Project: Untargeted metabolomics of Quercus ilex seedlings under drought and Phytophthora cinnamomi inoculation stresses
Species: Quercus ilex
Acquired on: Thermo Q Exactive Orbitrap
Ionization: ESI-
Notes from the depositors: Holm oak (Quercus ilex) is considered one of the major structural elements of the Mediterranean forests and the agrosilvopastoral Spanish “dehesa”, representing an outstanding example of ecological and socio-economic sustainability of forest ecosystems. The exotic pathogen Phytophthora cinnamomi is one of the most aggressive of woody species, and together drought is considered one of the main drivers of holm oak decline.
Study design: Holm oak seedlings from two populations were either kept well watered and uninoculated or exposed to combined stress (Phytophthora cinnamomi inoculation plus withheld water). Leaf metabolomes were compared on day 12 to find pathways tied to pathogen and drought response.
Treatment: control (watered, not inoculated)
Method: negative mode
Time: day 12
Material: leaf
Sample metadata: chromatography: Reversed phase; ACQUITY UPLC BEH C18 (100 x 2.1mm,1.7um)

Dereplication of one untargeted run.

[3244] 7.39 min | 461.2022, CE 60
'59.014': 56 (C2H3O2-)
'69.034': 5 (C4H5O-)
'71.014': 46 (C3H3O2-)
'73.029': 4 (C3H5O2-)
'85.029': 6 (C4H5O2-)
'89.025': 40 (C3H5O3-)
'97.030': 4 (C5H5O2-)
'101.024': 8 (C4H5O3-)
'113.025': 5 (C5H5O3-)
'125.025': 8 (C6H5O3-)
'131.035': 7 (C5H7O4-)
'167.108': 100 (C10H15O2-)
-> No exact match. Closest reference: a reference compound, CC(CCc1ccc(O)cc1)OC1OC(COC2OCC(O)(CO)C2O)C(O)C(O)C1O ([M-H]- 459.1872), shifted by +2.0157 (+H2). So [M-H]- of C21H34O11. The scaffold is a hypothesis.

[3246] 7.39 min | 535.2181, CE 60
'57.035': 100 (C3H5O-)
'59.014': 20 (C2H3O2-)
'71.014': 5 (C3H3O2-)
'73.030': 7 (C3H5O2-)
'79.055': 5 (C6H7-)
'85.029': 5 (C4H5O2-)
'89.025': 6 (C3H5O3-)
'93.035': 9 (C6H5O-)
'97.029': 10 (C5H5O2-)
'113.025': 6 (C5H5O3-)
'121.030': 44 (C7H5O2-)
'123.045': 6 (C7H7O2-)
'125.025': 5 (C6H5O3-)
'133.102': 5 (C10H13-)
'135.082': 9 (C9H11O-)
'153.092': 31 (C9H13O2-)
'161.061': 10 (C10H9O2-)
'165.092': 9 (C10H13O2-)
'177.092': 5 (C11H13O2-)
'178.064': 18 (C10H10O3-•)
'179.072': 5 (C10H11O3-)
'193.087': 76 (C11H13O3-)
'197.082': 7 (C10H13O4-)
'201.093': 4 (C13H13O2-)
'203.071': 12 (C12H11O3-)
'219.103': 5 (C13H15O3-)
'221.082': 9 (C12H13O4-)
'263.093': 9 (C14H15O5-)
-> Ion formula probably C27H35O11-.

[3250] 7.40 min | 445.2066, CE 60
'53.025': 4
'55.019': 6 (C3H3O-)
'57.034': 6 (C3H5O-)
'59.014': 100 (C2H3O2-)
'68.996': 7
'71.014': 79 (C3H3O2-)
'73.029': 22 (C3H5O2-)
'83.014': 11 (C4H3O2-)
'85.030': 36 (C4H5O2-)
'89.025': 41 (C3H5O3-)
'97.029': 5 (C5H5O2-)
'99.009': 16 (C4H3O3-)
'101.024': 41 (C4H5O3-)
'113.024': 25 (C5H5O3-)
'119.035': 8 (C4H7O4-)
'121.103': 5 (C9H13-)
'125.024': 7 (C6H5O3-)
'131.035': 5 (C5H7O4-)
'134.923': 4
'135.066': 8 (C5H11O4-)
'136.067': 4
'161.046': 22 (C6H9O5-)
'165.092': 42 (C10H13O2-)
'179.057': 5 (C6H11O6-)
'179.109': 8
'297.118': 9
'313.166': 16 (C16H25O6- (C5H8O4 lost))
'316.289': 6
-> Ion formula C21H33O10-; adduct and structure open.

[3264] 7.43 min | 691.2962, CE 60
'59.014': 34 (C2H3O2-)
'68.996': 8
'71.014': 10 (C3H3O2-)
'73.029': 6 (C3H5O2-)
'89.024': 7 (C3H5O3-)
'93.034': 10 (C6H5O-)
'107.050': 7 (C7H7O-)
'108.022': 9
'113.025': 6 (C5H5O3-)
'121.029': 18 (C7H5O2-)
'132.022': 8
'133.029': 20 (C8H5O2-)
'134.037': 35 (C8H6O2-•)
'135.045': 50 (C8H7O2-)
'145.030': 16 (C9H5O2-)
'146.037': 67 (C9H6O2-•)
'147.045': 8 (C9H7O2-)
'149.061': 18 (C9H9O2-)
'161.025': 37 (C9H5O3-)
'161.061': 14 (C10H9O2-)
'163.040': 12 (C9H7O3-)
'164.048': 32 (C9H8O3-•)
'179.071': 100 (C10H11O3-)
'181.051': 12 (C9H9O4-)
'195.067': 7 (C10H11O4-)
'235.062': 17 (C12H11O5-)
'493.208': 38 (C25H33O10- (C10H14O4 lost))
'495.226': 7
-> Ion formula probably C35H47O14-.

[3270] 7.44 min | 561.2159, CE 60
'68.996': 100 (CH2NaO2-)
'112.986': 52 (C2H2NaO4-)
-> Ion formula C23H38NaO14-; adduct and structure open. Another ion of the same compound would help confirm this.

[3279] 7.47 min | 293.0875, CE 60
'59.014': 100 (C2H3O2-)
'68.996': 88
'69.035': 12 (C4H5O-)
'71.014': 69 (C3H3O2-)
'73.030': 26 (C3H5O2-)
'85.029': 6 (C4H5O2-)
'89.025': 48 (C3H5O3-)
'97.029': 16 (C5H5O2- (C6H12O7 lost))
'99.009': 12 (C4H3O3- (C7H14O6 lost))
'101.025': 13 (C4H5O3- (C7H12O6 lost))
'112.986': 39
'123.934': 4
'125.024': 20 (C6H5O3- (C5H12O6 lost))
'168.810': 4
-> Ion formula C11H17O9-; adduct and structure open.

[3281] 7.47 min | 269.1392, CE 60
'59.014': 100 (C2H3O2-)
'165.129': 9 (C11H17O- (C3H4O4 lost))
'207.139': 10 (C13H19O2- (CH2O3 lost))
'209.118': 15 (C12H17O3- (C2H4O2 lost))
'225.150': 5 (C13H21O3- (CO2 lost))
'269.140': 18 (precursor)
-> Ion formula C14H21O5-; adduct and structure open.

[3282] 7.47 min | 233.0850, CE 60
'78.959': 15
'79.957': 9
'96.960': 100 (HO4S- (C10H16 lost))
'233.085': 91 (precursor)
-> Likely formula C10H18O4S ([M-H]-, ion C10H17O4S-).

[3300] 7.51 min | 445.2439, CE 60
'59.014': 100 (C2H3O2-)
'68.996': 23
'71.014': 25 (C3H3O2-)
'73.029': 16 (C3H5O2-)
'85.029': 13 (C4H5O2-)
'101.024': 12 (C4H5O3-)
'107.068': 14
'108.022': 28 (C6H4O2-•)
'112.986': 17
'113.025': 17 (C5H5O3-)
'169.937': 13
'262.182': 13
'322.806': 16
-> Ion formula C22H37O9-; adduct and structure open.

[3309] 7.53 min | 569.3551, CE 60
'57.035': 14 (C3H5O-)
'57.037': 5
'59.014': 83 (C2H3O2-)
'68.996': 7
'71.014': 54 (C3H3O2-)
'73.030': 16 (C3H5O2-)
'83.014': 9 (C4H3O2-)
'85.030': 27 (C4H5O2-)
'85.066': 8 (C5H9O-)
'89.025': 24 (C3H5O3-)
'101.024': 43 (C4H5O3-)
'101.030': 8
'112.986': 9
'113.025': 22 (C5H5O3-)
'117.034': 7 (C8H5O-)
'119.035': 17 (C4H7O4-)
'121.030': 7 (C7H5O2-)
'145.030': 19 (C9H5O2-)
'161.024': 20 (C9H5O3-)
'161.046': 16 (C6H9O5-)
'162.032': 18 (C9H6O3-•)
'165.093': 14 (C10H13O2-)
'227.166': 22 (C13H23O3-)
'361.295': 61
'458.981': 8
'523.350': 100 (C26H51O10- (CH2O2 lost))
'554.171': 8
-> Ion formula C27H53O12-; adduct and structure open.

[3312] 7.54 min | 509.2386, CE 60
'59.014': 10 (C2H3O2-)
'71.014': 4 (C3H3O2-)
'122.037': 33 (C7H6O2-•)
'135.045': 16 (C8H7O2-)
'179.035': 6 (C9H7O4-)
'181.087': 100 (C10H13O3-)
'313.115': 5 (C11H21O10- (C15H16 lost))
-> Ion formula probably C26H37O10-.

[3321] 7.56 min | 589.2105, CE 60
'68.996': 100 (CH2NaO2-)
'78.959': 4
'112.986': 58 (C2H2NaO4-)
-> Ion formula C24H38NaO15-; adduct and structure open. Another ion of the same compound would help confirm this.

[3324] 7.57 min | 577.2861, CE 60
'55.019': 8 (C3H3O-)
'57.034': 13 (C3H5O-)
'59.014': 100 (C2H3O2-)
'68.996': 11
'71.014': 83 (C3H3O2-)
'73.029': 41 (C3H5O2-)
'78.959': 9
'83.014': 18 (C4H3O2-)
'85.030': 35 (C4H5O2-)
'89.024': 43 (C3H5O3-)
'99.009': 20 (C4H3O3-)
'101.024': 60 (C4H5O3-)
'113.025': 30 (C5H5O3-)
'116.929': 19
'119.050': 29
'125.024': 10 (C6H5O3-)
'135.045': 10
'149.046': 21 (C5H9O5-)
'161.045': 54 (C6H9O5-)
'166.827': 8
'179.036': 13
'181.087': 15 (C10H13O3-)
'233.067': 8 (C9H13O7-)
'273.046': 8
'304.120': 9
'399.238': 45 (C21H35O7- (C6H10O6 lost))
'531.280': 98 (C26H43O11- (CH2O2 lost))
'546.263': 12
-> Level 3: related to the [M+HCOO]- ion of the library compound, CC12CCC(C(OC3OC(COC4OCC(O)(CO)C4O)C(O)C(O)C3O)C1)C(C)(C)O2, with +C5H8 (+68.0626 Da). That gives C26H44O11 ([M+HCOO]-). The scaffold is a hypothesis.

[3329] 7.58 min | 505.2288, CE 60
'55.019': 5 (C3H3O-)
'57.035': 6 (C3H5O-)
'59.014': 100 (C2H3O2-)
'71.014': 60 (C3H3O2-)
'73.030': 41 (C3H5O2-)
'83.014': 14 (C4H3O2-)
'85.030': 32 (C4H5O2-)
'87.009': 5 (C3H3O3-)
'89.024': 32 (C3H5O3-)
'97.102': 4 (C7H13-)
'99.009': 7 (C4H3O3-)
'101.024': 62 (C4H5O3-)
'103.040': 13 (C4H7O3-)
'113.025': 21 (C5H5O3-)
'115.040': 7 (C5H7O3-)
'119.035': 22 (C4H7O4-)
'125.025': 6 (C6H5O3-)
'131.035': 8 (C5H7O4-)
'136.016': 6
'143.035': 12 (C6H7O4-)
'159.030': 7 (C6H7O5-)
'161.045': 28 (C6H9O5-)
'163.061': 16 (C6H11O5-)
'205.072': 33 (C8H13O6-)
'247.082': 7 (C10H15O7-)
'251.290': 5
'260.793': 5
'313.166': 29 (C16H25O6- (C7H12O6 lost))
-> Ion formula C23H37O12-; adduct and structure open. Likely class: Prenol lipids.

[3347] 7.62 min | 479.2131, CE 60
'57.013': 5
'58.954': 6
'59.014': 98 (C2H3O2-)
'62.944': 7
'68.990': 6
'71.014': 83 (C3H3O2-)
'73.030': 8 (C3H5O2-)
'85.029': 12 (C4H5O2-)
'89.024': 43 (C3H5O3-)
'100.933': 12
'101.024': 41 (C4H5O3-)
'107.051': 12 (C7H7O-)
'113.024': 13 (C5H5O3-)
'119.035': 18 (C4H7O4-)
'121.051': 26 (C4H9O4-)
'125.024': 17 (C6H5O3-)
'161.046': 22 (C6H9O5-)
'167.108': 57 (C10H15O2-)
'169.015': 11 (C7H5O5-)
'179.056': 12 (C6H11O6-)
'258.141': 9
'283.103': 100 (C10H19O9- (C11H16O3 lost))
'286.851': 11
'356.857': 9
'359.823': 9
-> Ion formula C21H35O12-; adduct and structure open.

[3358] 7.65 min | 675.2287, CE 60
'68.996': 4
'78.959': 8
'121.030': 100 (C7H5O2-)
'134.037': 28 (C8H6O2-•)
'146.037': 22 (C9H6O2-•)
'147.045': 5 (C9H7O2-)
'149.061': 32 (C9H9O2-)
'150.032': 5
'161.061': 11 (C10H9O2-)
'164.048': 10 (C9H8O3-•)
'179.071': 53 (C10H11O3-)
'241.050': 7 (C14H9O4-)
'271.098': 28 (C16H15O4-)
'304.375': 5
'324.221': 4
'325.108': 9 (C19H17O5-)
'419.151': 8 (C25H23O6-)
'427.484': 4
'431.150': 6 (C26H23O6-)
'488.068': 4
'495.810': 4
'576.933': 5
-> Ion formula probably C33H39O15-.

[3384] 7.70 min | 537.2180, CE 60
'57.035': 11 (C3H5O-)
'58.975': 4
'59.014': 100 (C2H3O2-)
'60.913': 5
'68.996': 21
'71.014': 51 (C3H3O2-)
'89.024': 49 (C3H5O3-)
'101.024': 23 (C4H5O3-)
'112.985': 7
'113.024': 15 (C5H5O3-)
'113.942': 7
'119.035': 13 (C4H7O4-)
'161.046': 14 (C6H9O5-)
'167.108': 15 (C10H15O2-)
'179.056': 36 (C6H11O6-)
'202.190': 6
'226.255': 6
'341.108': 56
'370.683': 9
'524.062': 7
-> Ion formula C23H37O14-; adduct and structure open.

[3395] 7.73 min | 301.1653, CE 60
'78.959': 9
'183.139': 100 (C11H19O2- (C4H6O4 lost))
-> Likely formula C15H26O6 ([M-H]-, ion C15H25O6-).

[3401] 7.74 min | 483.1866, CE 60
'59.014': 4 (C2H3O2-)
'108.022': 100 (C6H4O2-•)
'109.030': 45 (C6H5O2-)
'152.012': 41 (C7H4O4-•)
'153.019': 14 (C7H5O4-)
'315.073': 7 (C13H15O9- (C10H16O2 lost))
'357.083': 14 (C15H17O10- (C8H14O lost))
'483.186': 12 (precursor)
-> Likely formula C23H32O11 ([M-H]-, ion C23H31O11-).

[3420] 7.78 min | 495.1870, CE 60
'59.014': 15 (C2H3O2-)
'71.014': 6 (C3H3O2-)
'81.035': 27 (C5H5O-)
'83.014': 12 (C4H3O2-)
'89.025': 7 (C3H5O3-)
'123.045': 68 (C7H7O2-)
'125.024': 8 (C6H5O3-)
'147.045': 4 (C9H7O2-)
'167.035': 100 (C8H7O4-)
'191.035': 14 (C10H7O4-)
'209.046': 8 (C10H9O5-)
-> Likely formula C24H32O11 ([M-H]-, ion C24H31O11-). Likely class: Saccharolipids.
Candidates for C24H32O11 [M-H]-, with the chance of each: CC(=O)c1c(O)cc(OC2OC(COC(=O)C3=CCC(C(C)(C)O)CC3)C(O)C(O)C2O)cc1O (in silico): 0.16 | other: 0.84
